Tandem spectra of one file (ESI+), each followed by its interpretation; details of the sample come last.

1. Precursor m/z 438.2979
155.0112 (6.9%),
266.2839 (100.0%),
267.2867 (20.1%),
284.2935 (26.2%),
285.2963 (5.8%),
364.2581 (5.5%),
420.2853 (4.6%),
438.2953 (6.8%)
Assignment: [M+H]+ of LPE O-16:1, C21H44NO6P; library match, given at the level the spectrum supports. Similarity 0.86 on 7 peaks. Retention 3.8 min.
Peaks: m/z 155.0112 C3H8O5P+; m/z 266.2839 C18H36N+; m/z 284.2935 C18H38NO+; m/z 420.2853 C21H43NO5P+ (H2O lost); m/z 438.2953 C21H45NO6P+ precursor

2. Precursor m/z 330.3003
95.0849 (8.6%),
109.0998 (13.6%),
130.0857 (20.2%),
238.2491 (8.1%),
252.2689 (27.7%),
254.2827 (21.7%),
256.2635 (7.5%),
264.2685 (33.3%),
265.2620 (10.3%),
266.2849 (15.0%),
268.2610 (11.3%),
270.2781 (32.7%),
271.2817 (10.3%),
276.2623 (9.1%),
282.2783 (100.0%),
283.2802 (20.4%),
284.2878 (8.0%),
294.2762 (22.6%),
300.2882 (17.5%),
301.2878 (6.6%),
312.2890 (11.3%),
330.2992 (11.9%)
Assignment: The ion is C19H40NO3+. Estimated probability 0.98. Retention 3.7 min.
Peaks: m/z 95.0849 C7H11+; m/z 130.0857 C6H12NO2+; m/z 252.2689 C17H34N+ (C2H6O3 lost); m/z 254.2827 C17H36N+ (C2H4O3 lost); m/z 256.2635 C16H34NO+ (C3H6O2 lost); m/z 264.2685 C18H34N+ (CH6O3 lost); m/z 266.2849 C18H36N+ (CH2O2 + H2O lost); m/z 270.2781 C17H36NO+ (C2H4O2 lost); m/z 282.2783 C18H36NO+ (CH4O2 lost); m/z 300.2882 C18H38NO2+ (CH2O lost); m/z 312.2890 C19H38NO2+ (H2O lost); m/z 330.2992 C19H40NO3+ precursor

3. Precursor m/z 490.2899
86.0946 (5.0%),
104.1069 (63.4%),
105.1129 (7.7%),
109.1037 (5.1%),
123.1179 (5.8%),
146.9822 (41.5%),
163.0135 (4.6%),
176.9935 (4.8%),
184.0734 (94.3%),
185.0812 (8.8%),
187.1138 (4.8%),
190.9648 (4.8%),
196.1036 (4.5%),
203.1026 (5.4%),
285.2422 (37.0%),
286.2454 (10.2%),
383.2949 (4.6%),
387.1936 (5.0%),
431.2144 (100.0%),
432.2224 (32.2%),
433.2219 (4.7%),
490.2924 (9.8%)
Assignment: Tentative: LPC 14:0 (C22H46NO7P, [M+Na]+). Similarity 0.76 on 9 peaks. Retention 3.1 min.
Peaks: m/z 104.1069 C5H14NO+; m/z 146.9822 C2H5NaO4P+; m/z 285.2422 C17H33O3+; m/z 431.2144 C19H37NaO7P+ (C3H9N lost); m/z 490.2924 C22H46NNaO7P+ precursor

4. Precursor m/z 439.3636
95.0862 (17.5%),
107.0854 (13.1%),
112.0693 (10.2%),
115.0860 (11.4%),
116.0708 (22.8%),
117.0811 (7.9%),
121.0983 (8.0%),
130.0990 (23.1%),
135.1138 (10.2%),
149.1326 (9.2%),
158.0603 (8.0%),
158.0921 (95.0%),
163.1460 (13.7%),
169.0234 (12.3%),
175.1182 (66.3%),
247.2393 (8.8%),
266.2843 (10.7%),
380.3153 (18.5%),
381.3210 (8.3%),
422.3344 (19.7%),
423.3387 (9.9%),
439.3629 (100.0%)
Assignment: Likely formula C24H46N4O3 ([M+H]+, ion C24H47N4O3+). Likely class: Carboxylic acids and derivatives. Estimated probability 0.93. Retention 4.0 min.
Peaks: m/z 95.0862 C7H11+; m/z 107.0854 C8H11+; m/z 115.0860 C5H11N2O+; m/z 116.0708 C5H10NO2+; m/z 149.1326 C11H17+; m/z 158.0603 C10H8NO+; m/z 158.0921 C6H12N3O2+; m/z 175.1182 C6H15N4O2+; m/z 266.2843 C18H36N+; m/z 380.3153 C23H42NO3+ (CH5N3 lost); m/z 439.3629 C24H47N4O3+ precursor

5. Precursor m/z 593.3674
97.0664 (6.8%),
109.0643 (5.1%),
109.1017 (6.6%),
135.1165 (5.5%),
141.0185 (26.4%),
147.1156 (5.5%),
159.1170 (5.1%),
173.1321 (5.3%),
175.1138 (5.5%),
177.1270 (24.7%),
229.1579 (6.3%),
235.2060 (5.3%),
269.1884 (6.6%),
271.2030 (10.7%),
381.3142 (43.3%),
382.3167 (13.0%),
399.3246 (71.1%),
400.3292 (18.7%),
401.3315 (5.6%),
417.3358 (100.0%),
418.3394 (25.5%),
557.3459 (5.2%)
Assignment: Likely formula C33H52O9 ([M+H]+, ion C33H53O9+). Estimated probability 0.96. Retention 2.9 min.
Peaks: m/z 109.0643 C7H9O+; m/z 109.1017 C8H13+; m/z 135.1165 C10H15+; m/z 141.0185 C6H5O4+; m/z 159.1170 C12H15+; m/z 173.1321 C13H17+; m/z 177.1270 C12H17O+; m/z 229.1579 C16H21O+; m/z 235.2060 C16H27O+; m/z 269.1884 C19H25O+; m/z 381.3142 C27H41O+; m/z 399.3246 C27H43O2+; m/z 417.3358 C27H45O3+; m/z 557.3459 C33H49O7+ (2 H2O lost)

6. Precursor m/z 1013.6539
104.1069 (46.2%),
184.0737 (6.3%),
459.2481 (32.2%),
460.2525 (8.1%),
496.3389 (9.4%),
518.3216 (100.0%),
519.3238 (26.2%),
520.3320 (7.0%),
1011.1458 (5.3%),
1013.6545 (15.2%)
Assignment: The ion is C48H100N2NaO14P2+. Estimated probability 0.99. Retention 3.6 min.
Peaks: m/z 104.1069 C5H14NO+

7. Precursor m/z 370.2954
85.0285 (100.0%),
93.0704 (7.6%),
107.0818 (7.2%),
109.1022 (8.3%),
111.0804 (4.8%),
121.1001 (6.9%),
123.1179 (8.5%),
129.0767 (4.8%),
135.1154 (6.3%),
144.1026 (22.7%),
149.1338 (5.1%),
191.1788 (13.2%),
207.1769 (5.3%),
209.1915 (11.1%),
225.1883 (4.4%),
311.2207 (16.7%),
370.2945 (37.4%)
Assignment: Lipid: CAR 14:1 (C21H39NO4, [M+H]+). Retention 3.3 min.
Peaks: m/z 85.0285 C4H5O2+; m/z 93.0704 C7H9+; m/z 111.0804 C7H11O+; m/z 121.1001 C9H13+; m/z 144.1026 C7H14NO2+; m/z 191.1788 C14H23+; m/z 311.2207 C18H31O4+ (C3H9N lost); m/z 370.2945 C21H40NO4+ precursor

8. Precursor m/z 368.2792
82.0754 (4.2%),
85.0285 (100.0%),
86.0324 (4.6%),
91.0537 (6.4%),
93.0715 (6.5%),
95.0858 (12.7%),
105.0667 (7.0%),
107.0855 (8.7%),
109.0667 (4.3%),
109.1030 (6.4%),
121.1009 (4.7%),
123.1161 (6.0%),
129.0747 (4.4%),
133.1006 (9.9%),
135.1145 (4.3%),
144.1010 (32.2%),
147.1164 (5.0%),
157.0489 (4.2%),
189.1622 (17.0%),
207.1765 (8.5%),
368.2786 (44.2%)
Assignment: The ion is C21H38NO4+. Estimated probability 1.00. Retention 3.0 min.
Peaks: m/z 85.0285 C4H5O2+; m/z 91.0537 C7H7+; m/z 95.0858 C7H11+; m/z 107.0855 C8H11+; m/z 121.1009 C9H13+; m/z 123.1161 C9H15+; m/z 133.1006 C10H13+; m/z 144.1010 C7H14NO2+; m/z 147.1164 C11H15+; m/z 157.0489 C7H9O4+; m/z 368.2786 C21H38NO4+ precursor

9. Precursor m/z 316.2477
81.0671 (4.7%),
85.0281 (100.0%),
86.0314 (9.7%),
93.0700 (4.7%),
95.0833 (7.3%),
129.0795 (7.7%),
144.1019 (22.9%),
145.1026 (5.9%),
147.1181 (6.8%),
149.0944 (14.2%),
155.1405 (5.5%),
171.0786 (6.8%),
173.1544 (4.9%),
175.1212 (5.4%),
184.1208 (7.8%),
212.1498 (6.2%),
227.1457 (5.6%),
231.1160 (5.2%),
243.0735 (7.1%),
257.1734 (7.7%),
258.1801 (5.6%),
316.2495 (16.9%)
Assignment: Level 3: CAR 10:0 | C17H33NO4 | [M+H]+. Retention 2.6 min.
Peaks: m/z 85.0281 C4H5O2+; m/z 93.0700 C7H9+; m/z 144.1019 C7H14NO2+; m/z 173.1544 C10H21O2+; m/z 257.1734 C14H25O4+ (C3H9N lost); m/z 316.2495 C17H34NO4+ precursor

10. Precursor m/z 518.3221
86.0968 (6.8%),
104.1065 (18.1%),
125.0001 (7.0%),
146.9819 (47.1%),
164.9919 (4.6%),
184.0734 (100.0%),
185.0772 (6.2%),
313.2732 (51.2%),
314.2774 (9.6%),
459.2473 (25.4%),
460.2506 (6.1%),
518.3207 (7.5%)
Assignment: The ion is C24H50NNaO7P+. Estimated probability 1.00. Retention 3.5 min.
Peaks: m/z 86.0968 C5H12N+; m/z 104.1065 C5H14NO+; m/z 146.9819 C2H5NaO4P+; m/z 164.9919 C2H7NaO5P+; m/z 313.2732 C19H37O3+; m/z 459.2473 C21H41NaO7P+ (C3H9N lost); m/z 518.3207 C24H50NNaO7P+ precursor

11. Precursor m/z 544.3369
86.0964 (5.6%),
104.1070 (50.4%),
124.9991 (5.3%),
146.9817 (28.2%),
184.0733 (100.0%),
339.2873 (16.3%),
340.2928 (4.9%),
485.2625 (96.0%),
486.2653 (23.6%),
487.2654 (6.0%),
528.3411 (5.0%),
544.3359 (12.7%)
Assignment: The ion is C26H52NNaO7P+. Estimated probability 1.00. Retention 3.8 min.
Peaks: m/z 86.0964 C5H12N+; m/z 104.1070 C5H14NO+; m/z 146.9817 C2H5NaO4P+; m/z 485.2625 C23H43NaO7P+ (C3H9N lost); m/z 544.3359 C26H52NNaO7P+ precursor

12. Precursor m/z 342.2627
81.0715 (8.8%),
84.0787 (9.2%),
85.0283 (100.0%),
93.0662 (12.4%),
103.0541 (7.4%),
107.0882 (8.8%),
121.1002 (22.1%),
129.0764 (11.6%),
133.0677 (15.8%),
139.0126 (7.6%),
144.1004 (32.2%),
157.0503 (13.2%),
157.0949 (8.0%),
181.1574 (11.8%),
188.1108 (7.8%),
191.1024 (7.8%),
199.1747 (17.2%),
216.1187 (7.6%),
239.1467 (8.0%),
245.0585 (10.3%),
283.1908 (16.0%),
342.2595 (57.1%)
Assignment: acylcarnitine; CAR 12:1; C19H35NO4; [M+H]+. Retention 2.8 min.
Peaks: m/z 85.0283 C4H5O2+; m/z 103.0541 C8H7+; m/z 121.1002 C9H13+; m/z 157.0503 C7H9O4+; m/z 181.1574 C12H21O+; m/z 283.1908 C16H27O4+ (C3H9N lost); m/z 342.2595 C19H36NO4+ precursor

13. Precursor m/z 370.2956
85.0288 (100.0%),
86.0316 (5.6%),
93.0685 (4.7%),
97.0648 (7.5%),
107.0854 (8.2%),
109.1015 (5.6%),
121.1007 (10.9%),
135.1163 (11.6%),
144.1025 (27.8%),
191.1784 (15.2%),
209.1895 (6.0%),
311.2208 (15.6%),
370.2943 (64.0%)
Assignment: CAR 14:1, C21H39NO4, [M+H]+; acylcarnitine by its class-specific fragments. Retention 3.3 min.
Peaks: m/z 85.0288 C4H5O2+; m/z 97.0648 C6H9O+; m/z 107.0854 C8H11+; m/z 109.1015 C8H13+; m/z 121.1007 C9H13+; m/z 135.1163 C10H15+; m/z 144.1025 C7H14NO2+; m/z 191.1784 C14H23+; m/z 209.1895 C14H25O+; m/z 311.2208 C18H31O4+ (C3H9N lost); m/z 370.2943 C21H40NO4+ precursor

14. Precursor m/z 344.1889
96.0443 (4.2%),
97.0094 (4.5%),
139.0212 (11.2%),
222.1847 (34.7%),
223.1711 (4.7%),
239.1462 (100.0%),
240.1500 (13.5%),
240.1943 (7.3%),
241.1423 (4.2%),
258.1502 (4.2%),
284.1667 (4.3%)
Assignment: Ion formula probably C17H30NO4S+. Estimated probability 0.57. Retention 2.6 min.
Peaks: m/z 96.0443 C5H6NO+; m/z 139.0212 C7H7OS+; m/z 222.1847 C14H24NO+; m/z 239.1462 C14H23OS+; m/z 240.1943 C14H26NO2+; m/z 241.1423 C13H21O4+; m/z 258.1502 C16H20NO2+ (CH10O2S lost); m/z 284.1667 C15H26NO2S+ (C2H4O2 lost)

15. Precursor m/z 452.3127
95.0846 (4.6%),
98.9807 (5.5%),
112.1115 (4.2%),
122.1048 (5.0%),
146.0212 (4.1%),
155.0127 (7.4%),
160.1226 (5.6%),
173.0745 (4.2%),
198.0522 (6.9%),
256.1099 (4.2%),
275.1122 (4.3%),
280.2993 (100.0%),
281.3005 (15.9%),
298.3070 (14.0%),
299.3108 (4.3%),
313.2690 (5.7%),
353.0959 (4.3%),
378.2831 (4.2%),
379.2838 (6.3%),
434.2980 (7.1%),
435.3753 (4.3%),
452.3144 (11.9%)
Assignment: The ion is C22H47NO6P+. Estimated probability 0.93. Retention 4.0 min.
Peaks: m/z 95.0846 C7H11+; m/z 112.1115 C7H14N+; m/z 146.0212 CH9NO5P+; m/z 198.0522 C5H13NO5P+; m/z 280.2993 C19H38N+

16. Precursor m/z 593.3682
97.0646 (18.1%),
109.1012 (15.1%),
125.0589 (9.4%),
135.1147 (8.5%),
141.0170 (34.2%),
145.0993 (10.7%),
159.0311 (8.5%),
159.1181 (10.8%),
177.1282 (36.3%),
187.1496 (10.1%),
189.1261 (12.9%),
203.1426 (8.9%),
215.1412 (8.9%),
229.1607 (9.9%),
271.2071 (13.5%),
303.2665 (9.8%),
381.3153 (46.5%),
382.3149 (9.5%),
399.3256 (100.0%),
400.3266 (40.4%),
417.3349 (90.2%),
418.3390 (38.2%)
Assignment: Likely formula C33H52O9 ([M+H]+, ion C33H53O9+). Estimated probability 0.92. Retention 2.9 min.
Peaks: m/z 97.0646 C6H9O+; m/z 109.1012 C8H13+; m/z 125.0589 C7H9O2+; m/z 177.1282 C12H17O+; m/z 189.1261 C13H17O+; m/z 203.1426 C14H19O+; m/z 303.2665 C21H35O+; m/z 381.3153 C27H41O+; m/z 399.3256 C27H43O2+; m/z 417.3349 C27H45O3+

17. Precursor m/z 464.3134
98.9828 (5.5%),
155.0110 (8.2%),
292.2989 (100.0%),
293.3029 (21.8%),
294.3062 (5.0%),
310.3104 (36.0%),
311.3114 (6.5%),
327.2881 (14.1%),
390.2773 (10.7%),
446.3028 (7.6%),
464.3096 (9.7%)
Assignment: Likely formula C23H46NO6P ([M+H]+, ion C23H47NO6P+). Estimated probability 0.96. Retention 3.9 min.
Chance of each structure for C23H46NO6P [M+H]+: CCCCCC=CCC=CCCCCCCCCNCCOP(=O)(O)OCC(O)CO (in silico): 14%; something else: 86%
Peaks: m/z 155.0110 C3H8O5P+; m/z 292.2989 C20H38N+; m/z 310.3104 C20H40NO+; m/z 327.2881 C20H39O3+; m/z 390.2773 C20H41NO4P+ (C3H6O2 lost); m/z 446.3028 C23H45NO5P+ (H2O lost); m/z 464.3096 C23H47NO6P+ precursor

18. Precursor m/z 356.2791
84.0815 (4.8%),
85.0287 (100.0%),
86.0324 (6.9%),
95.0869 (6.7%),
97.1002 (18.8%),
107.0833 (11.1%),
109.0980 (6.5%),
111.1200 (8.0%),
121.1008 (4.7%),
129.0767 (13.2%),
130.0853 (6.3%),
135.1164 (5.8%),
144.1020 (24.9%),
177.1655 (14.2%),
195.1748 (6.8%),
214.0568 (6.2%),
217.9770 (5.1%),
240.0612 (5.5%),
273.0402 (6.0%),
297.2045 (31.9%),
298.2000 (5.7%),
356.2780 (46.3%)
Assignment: Level 3: CAR 13:1 | C20H37NO4 | [M+H]+. Retention 3.0 min.
Peaks: m/z 84.0815 C5H10N+; m/z 85.0287 C4H5O2+; m/z 97.1002 C7H13+; m/z 121.1008 C9H13+; m/z 130.0853 C6H12NO2+; m/z 135.1164 C10H15+; m/z 144.1020 C7H14NO2+; m/z 195.1748 C13H23O+; m/z 297.2045 C17H29O4+ (C3H9N lost); m/z 298.2000 C16H28NO4+ (C4H10 lost); m/z 356.2780 C20H38NO4+ precursor

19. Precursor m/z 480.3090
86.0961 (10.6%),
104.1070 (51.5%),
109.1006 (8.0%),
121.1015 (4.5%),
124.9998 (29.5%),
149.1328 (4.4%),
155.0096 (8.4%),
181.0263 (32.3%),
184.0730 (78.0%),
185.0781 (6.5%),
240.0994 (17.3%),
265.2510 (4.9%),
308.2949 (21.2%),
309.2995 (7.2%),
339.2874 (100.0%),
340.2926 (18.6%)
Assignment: The ion is C23H47NO7P+. Likely class: Glycerophospholipids. Estimated probability 1.00. Retention 3.8 min.
Peaks: m/z 86.0961 C5H12N+; m/z 104.1070 C5H14NO+; m/z 109.1006 C8H13+; m/z 121.1015 C9H13+; m/z 124.9998 C2H6O4P+; m/z 149.1328 C11H17+; m/z 155.0096 C3H8O5P+; m/z 181.0263 C5H10O5P+; m/z 184.0730 C5H15NO4P+; m/z 240.0994 C8H19NO5P+; m/z 265.2510 C18H33O+; m/z 308.2949 C20H38NO+; m/z 339.2874 C21H39O3+

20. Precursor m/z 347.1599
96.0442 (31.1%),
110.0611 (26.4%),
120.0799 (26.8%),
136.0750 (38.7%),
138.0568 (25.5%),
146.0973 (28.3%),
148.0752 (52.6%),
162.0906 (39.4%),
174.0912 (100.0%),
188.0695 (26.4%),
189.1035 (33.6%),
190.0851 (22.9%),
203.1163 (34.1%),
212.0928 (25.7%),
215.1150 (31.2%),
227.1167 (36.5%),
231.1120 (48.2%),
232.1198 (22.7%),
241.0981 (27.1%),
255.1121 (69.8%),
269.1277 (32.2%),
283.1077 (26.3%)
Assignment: The ion is C18H23N2O5+. Estimated probability 0.94. Retention 2.4 min.
Peaks: m/z 96.0442 C5H6NO+; m/z 120.0799 C8H10N+; m/z 136.0750 C8H10NO+; m/z 148.0752 C9H10NO+; m/z 162.0906 C10H12NO+; m/z 174.0912 C11H12NO+; m/z 188.0695 C11H10NO2+; m/z 190.0851 C11H12NO2+; m/z 212.0928 C10H14NO4+; m/z 227.1167 C14H15N2O+; m/z 231.1120 C13H15N2O2+; m/z 232.1198 C13H16N2O2+•; m/z 241.0981 C14H13N2O2+; m/z 255.1121 C15H15N2O2+ (C3H8O3 lost); m/z 269.1277 C16H17N2O2+ (C2H6O3 lost); m/z 283.1077 C16H15N2O3+ (C2H8O2 lost)

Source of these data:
Sample origin: Mus musculus
Mass spectrometer: impact
Study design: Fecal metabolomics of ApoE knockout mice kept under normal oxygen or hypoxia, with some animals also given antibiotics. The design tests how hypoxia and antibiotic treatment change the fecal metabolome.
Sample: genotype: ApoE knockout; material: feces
Title: ApoE-Knockout Mice Hypoxia Antibiotics
